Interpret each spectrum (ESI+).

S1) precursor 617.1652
102.0551:27 137.0233:53[C7H5O3+] 182.0268:51[C8H8NO2S+] 184.0966:22 302.0694:53[C12H16NO6S+] 318.0429:31 319.0955:999 336.0533:163[C15H14NO6S+] 345.0753:32 455.1114:810[C19H23N2O9S+]
C25H33N2O14S+; most likely C25H32N2O14S as [M+H]+. No structure assigned. Eluted at 1.9 min.

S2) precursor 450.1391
85.0288:100[C4H5O2+] 97.0287:29 127.0390:40 137.0232:369[C7H5O3+] 145.0494:31 152.0704:947[C8H10NO2+] 288.0862:999[C15H14NO5+] 314.1240:22 450.1334:22
The ion is C21H24NO10+. Eluted at 1.9 min.

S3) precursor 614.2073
85.0294:31 137.0232:127[C7H5O3+] 137.0595:70[C8H9O2+] 154.0861:261[C8H12NO2+] 290.1018:999[C15H16NO5+] 320.1870:27
The ion is C27H36NO15+. Eluted at 1.9 min.

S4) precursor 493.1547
69.0341:52[C4H5O+] 85.0288:151[C4H5O2+] 133.0758:91 169.0492:207[C8H9O4+] 181.0491:280[C9H9O4+] 193.0495:626[C10H9O4+] 205.0511:76 211.0597:999[C10H11O5+] 235.0597:924[C12H11O5+] 247.0593:431[C13H11O5+] 259.0592:334[C14H11O5+] 265.0703:216[C13H13O6+] 277.0710:330 282.8730:69 295.0807:297[C14H15O7+] 313.0912:212[C14H17O8+] 327.3661:63 337.0218:93 337.0574:146 337.1110:65 479.0618:73
C20H29O14+; most likely C20H28O14 as [M+H]+. No structure assigned. Eluted at 2.1 min.
Structure candidates for C20H28O14 [M+H]+, most likely first: CC(=O)c1c(O)cc(O)c(C2OC(CO)C(O)C(O)C2O)c1OC1OC(CO)C(O)C(O)C1O (in silico): 0.05; CC(=O)c1c(O)cc(OC2OC(CO)C(O)C(O)C2O)c(C2OC(CO)C(O)C(O)C2O)c1O (in silico): 0.04; CC(=O)c1c(OC2OC(CO)C(O)C(O)C2O)cc(O)c(C2OC(CO)C(O)C(O)C2O)c1O: 0.03; none of these: 0.88

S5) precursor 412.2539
71.0499:26 81.0702:66[C6H9+] 107.0857:24 123.1165:28 151.1116:130[C10H15O+] 157.1222:108[C9H17O2+] 169.1222:194[C10H17O2+] 187.1327:999[C10H19O3+] 205.1436:77[C10H21O4+]
C18H38NO9+; most likely C18H34O9 as [M+NH4]+. No structure assigned. Eluted at 2.1 min.

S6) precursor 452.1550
52.9009:53 53.0803:52 70.9274:52 82.8728:59 88.0005:54 137.0233:519[C7H5O3+] 137.0600:264[C8H9O2+] 154.0863:796[C8H12NO2+] 204.0305:63 290.1018:999[C15H16NO5+] 290.1330:64 336.9849:142 337.0213:102 337.0572:83[C15H13O9+] 403.8566:77
C21H26NO10+; most likely C21H25NO10 as [M+H]+. No structure assigned. Eluted at 2.1 min.

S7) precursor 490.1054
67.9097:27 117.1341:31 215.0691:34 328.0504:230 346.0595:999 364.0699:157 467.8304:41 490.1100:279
Unassigned. Eluted at 2.5 min.

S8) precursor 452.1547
137.0232:421[C7H5O3+] 137.0595:216[C8H9O2+] 154.0861:666[C8H12NO2+] 290.1018:999[C15H16NO5+]
The ion is C21H26NO10+. Eluted at 2.6 min.

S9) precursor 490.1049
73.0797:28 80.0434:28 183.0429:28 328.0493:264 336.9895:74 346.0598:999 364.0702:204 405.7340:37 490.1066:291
Unassigned. Eluted at 2.7 min.

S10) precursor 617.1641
102.0553:38 137.0233:49[C7H5O3+] 168.0324:26 182.0267:43[C8H8NO2S+] 184.0968:23 302.0683:46[C12H16NO6S+] 318.0433:23 319.0954:999 336.0533:192[C15H14NO6S+] 345.0736:24 455.1113:864[C19H23N2O9S+]
C25H33N2O14S+; most likely C25H32N2O14S as [M+H]+. No structure assigned. Eluted at 3.0 min.

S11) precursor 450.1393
71.0499:20 85.0289:112[C4H5O2+] 125.0595:45[C7H9O2+] 127.0391:35 129.0546:42[C6H9O3+] 137.0233:202[C7H5O3+] 145.0494:31 152.0704:599[C8H10NO2+] 288.0863:999[C15H14NO5+] 450.1374:50[C21H24NO10+ (precursor)]
The ion is C21H24NO10+. Eluted at 3.0 min.

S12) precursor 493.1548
51.9705:25 85.0289:116[C4H5O2+] 97.0285:51[C5H5O2+] 99.0443:24 103.0392:41[C4H7O3+] 127.0394:36 145.0492:27 151.0390:30 169.0497:200[C8H9O4+] 181.0491:263[C9H9O4+] 191.2236:23 193.0491:448[C10H9O4+] 205.0501:32 207.0649:76[C11H11O4+] 211.0597:999[C10H11O5+] 226.9676:24 235.0363:46 235.0600:806[C12H11O5+] 247.0597:429[C13H11O5+] 257.1370:21 259.0595:241[C14H11O5+] 265.0700:161[C13H13O6+] 277.0706:317 295.0809:243[C14H15O7+] 309.7596:23 313.0928:185[C14H17O8+] 331.1005:43
C20H29O14+; most likely C20H28O14 as [M+H]+. No structure assigned. Eluted at 3.3 min.
Structure candidates for C20H28O14 [M+H]+, most likely first: CC(=O)c1c(O)cc(O)c(C2OC(CO)C(O)C(O)C2O)c1OC1OC(CO)C(O)C(O)C1O (in silico): 0.05; CC(=O)c1c(O)cc(OC2OC(CO)C(O)C(O)C2O)c(C2OC(CO)C(O)C(O)C2O)c1O (in silico): 0.04; CC(=O)c1c(OC2OC(CO)C(O)C(O)C2O)cc(O)c(C2OC(CO)C(O)C(O)C2O)c1O: 0.03; none of these: 0.88

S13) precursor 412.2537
71.0498:45[C4H7O+] 81.0703:78[C6H9+] 109.1012:27 123.1171:40 139.1115:22 151.1119:131[C10H15O+] 157.1226:101[C9H17O2+] 169.1221:211[C10H17O2+] 187.1327:999[C10H19O3+] 205.1434:72[C10H21O4+]
C18H38NO9+; most likely C18H34O9 as [M+NH4]+. No structure assigned. Eluted at 3.4 min.

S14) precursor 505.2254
162.1299:28 267.1754:33[C19H23O+] 333.0790:598[C11H18NaO10+] 335.0942:214[C11H20NaO10+] 343.0130:39 361.0241:120 505.2248:999[C21H38NaO12+ (precursor)]
C21H38NaO12+; most likely C21H38O12 as [M+Na]+. No structure assigned. Eluted at 3.4 min.

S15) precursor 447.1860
57.0343:32 69.0341:26 71.0498:280[C4H7O+] 73.0291:24 75.0447:76[C3H7O2+] 83.0496:37 85.0289:999[C4H5O2+] 103.0393:32 111.0445:51[C6H7O2+] 121.0650:63[C8H9O+] 127.0390:67[C6H7O3+] 129.0546:540[C6H9O3+] 145.0491:69[C6H9O4+] 145.0648:84[C10H9O+] 147.0651:262[C6H11O4+] 163.0757:61[C10H11O2+] 175.0763:35 187.0752:158[C12H11O2+] 205.0857:152[C12H13O3+] 231.1017:60[C14H15O3+] 240.8141:25 247.0959:33 249.1124:28 255.0837:32 265.1071:28 337.0149:55 337.0554:27
C20H31O11+; most likely C20H30O11 as [M+H]+. No structure assigned. Eluted at 3.4 min.

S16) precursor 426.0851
137.0232:198[C7H5O3+] 155.0157:29 182.0268:51[C8H8NO2S+] 273.0425:266[C11H13O6S+] 290.0689:999[C11H16NO6S+] 426.0844:93[C18H20NO9S+ (precursor)]
The ion is best explained as C18H20NO9S+. Eluted at 3.5 min.

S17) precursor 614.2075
85.0287:49[C4H5O2+] 127.0388:24 137.0232:190[C7H5O3+] 137.0597:152[C8H9O2+] 145.0497:41[C6H9O4+] 154.0861:337[C8H12NO2+] 163.1228:76 290.1019:999[C15H16NO5+]
The ion is C27H36NO15+. Eluted at 3.6 min.

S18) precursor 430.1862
85.0289:29 191.0854:42[C15H11+] 219.0803:462[C16H11O+] 251.1064:999[C17H15O2+] 268.1329:275[C17H18NO2+] 413.1584:26 430.1852:32[C23H28NO7+ (precursor)]
The ion is C23H28NO7+. Eluted at 3.7 min.

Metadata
Organism: Peperomia obtusifolia
Acquired on: Orbitrap Fusion
Sample: setting: botanical garden, adult live plants; material: stem
Project: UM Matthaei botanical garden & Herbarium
